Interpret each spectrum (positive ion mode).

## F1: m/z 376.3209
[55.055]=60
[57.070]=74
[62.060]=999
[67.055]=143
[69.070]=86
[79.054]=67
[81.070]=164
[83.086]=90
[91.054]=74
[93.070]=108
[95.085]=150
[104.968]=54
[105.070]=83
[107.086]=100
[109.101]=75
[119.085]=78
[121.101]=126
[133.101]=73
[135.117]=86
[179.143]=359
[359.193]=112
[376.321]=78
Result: N-acylethanolamine; NAE 22:4; C24H41NO2; [M+H]+. It comes off at 5.2 min.
Peaks: 55.055: C4H7+ | 57.070: C4H9+ | 62.060: C2H8NO+ | 67.055: C5H7+ | 69.070: C5H9+ | 79.054: C6H7+ | 81.070: C6H9+ | 83.086: C6H11+ | 91.054: C7H7+ | 93.070: C7H9+ | 95.085: C7H11+ | 105.070: C8H9+ | 107.086: C8H11+ | 109.101: C8H13+ | 119.085: C9H11+ | 121.101: C9H13+ | 133.101: C10H13+ | 135.117: C10H15+ | 179.143: C12H19O+ | 376.321: C24H42NO2+ precursor

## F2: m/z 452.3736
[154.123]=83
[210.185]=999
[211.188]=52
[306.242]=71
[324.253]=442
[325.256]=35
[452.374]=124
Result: The ion is C27H50NO4+. (p = 0.94). It comes off at 5.2 min.
Peaks: 154.123: C9H16NO+ | 210.185: C13H24NO+ | 306.242: C19H32NO2+ | 324.253: C19H34NO3+ | 452.374: C27H50NO4+ precursor

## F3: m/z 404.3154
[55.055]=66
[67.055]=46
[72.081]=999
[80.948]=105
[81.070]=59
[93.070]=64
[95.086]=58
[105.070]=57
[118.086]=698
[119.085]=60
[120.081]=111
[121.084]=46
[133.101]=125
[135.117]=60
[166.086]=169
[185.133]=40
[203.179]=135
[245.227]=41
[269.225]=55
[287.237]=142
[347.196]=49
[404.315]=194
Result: C25H42NO3+; most likely C25H41NO3 as [M+H]+. No structure assigned. (p = 0.92). It comes off at 5.2 min.
Peaks: 55.055: C4H7+ | 67.055: C5H7+ | 72.081: C4H10N+ | 81.070: C6H9+ | 93.070: C7H9+ | 95.086: C7H11+ | 105.070: C8H9+ | 118.086: C5H12NO2+ | 119.085: C9H11+ | 120.081: C8H10N+ | 133.101: C10H13+ | 135.117: C10H15+ | 166.086: C9H12NO2+ | 185.133: C14H17+ | 203.179: C15H23+ | 245.227: C18H29+ | 287.237: C20H31O+ | 404.315: C25H42NO3+ precursor

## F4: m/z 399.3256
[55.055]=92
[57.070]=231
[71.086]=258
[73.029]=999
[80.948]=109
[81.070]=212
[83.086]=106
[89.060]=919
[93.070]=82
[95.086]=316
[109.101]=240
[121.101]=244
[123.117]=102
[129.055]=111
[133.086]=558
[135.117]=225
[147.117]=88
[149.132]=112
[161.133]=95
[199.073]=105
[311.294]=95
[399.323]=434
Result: The ion is C27H43O2+. (p = 1.00). It comes off at 5.3 min.
Structure candidates, most likely first: 3-hydroxy-5-cholestenoic acid, CC(CCCC(C)C1CCC2C3CC=C4CC(O)CCC4(C)C3CCC12C)C(=O)O as [M+H-H2O]+: 9% | 3beta,12alpha-Dihydroxy-5beta-cholestan-26-oic acid, CC(CCCC(C)C1CCC2C3CCC4CC(O)CCC4(C)C3CC(O)C12C)C(=O)O as [M+H-2H2O]+: 4% | 3beta,7beta-Dihydroxy-5beta-cholestan-26-oic acid, CC(CCCC(C)C1CCC2C3C(O)CC4CC(O)CCC4(C)C3CCC12C)C(=O)O as [M+H-2H2O]+: 3% | none of these: 84%
Peaks: 55.055: C4H7+ | 57.070: C4H9+ | 71.086: C5H11+ | 73.029: C3H5O2+ | 81.070: C6H9+ | 83.086: C6H11+ | 93.070: C7H9+ | 95.086: C7H11+ | 109.101: C8H13+ | 121.101: C9H13+ | 123.117: C9H15+ | 135.117: C10H15+ | 147.117: C11H15+ | 149.132: C11H17+ | 161.133: C12H17+ | 311.294: C20H39O2+ (loss of C7H4) | 399.323: C27H43O2+ precursor

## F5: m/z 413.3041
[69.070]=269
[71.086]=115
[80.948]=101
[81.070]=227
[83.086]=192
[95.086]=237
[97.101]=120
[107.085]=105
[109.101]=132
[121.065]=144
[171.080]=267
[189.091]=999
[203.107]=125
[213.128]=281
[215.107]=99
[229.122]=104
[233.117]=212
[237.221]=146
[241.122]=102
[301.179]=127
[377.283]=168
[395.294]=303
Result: The ion is C27H41O3+. (p = 1.00). It comes off at 5.3 min.
Peaks: 69.070: C5H9+ | 71.086: C5H11+ | 81.070: C6H9+ | 83.086: C6H11+ | 95.086: C7H11+ | 97.101: C7H13+ | 107.085: C8H11+ | 109.101: C8H13+ | 121.065: C8H9O+ | 171.080: C12H11O+ | 189.091: C12H13O2+ | 203.107: C13H15O2+ | 213.128: C15H17O+ | 215.107: C14H15O2+ | 229.122: C15H17O2+ | 233.117: C14H17O3+ | 237.221: C16H29O+ | 241.122: C16H17O2+ | 301.179: C19H25O3+ | 377.283: C27H37O+ (loss of 2 H2O) | 395.294: C27H39O2+ (loss of H2O)

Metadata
Source given for the study: environmental samples
MS platform: Q Exactive
Preparation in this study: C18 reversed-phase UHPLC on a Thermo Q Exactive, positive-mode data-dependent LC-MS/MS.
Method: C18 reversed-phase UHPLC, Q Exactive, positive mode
Project: EMP 500 Metabolomics
Tags: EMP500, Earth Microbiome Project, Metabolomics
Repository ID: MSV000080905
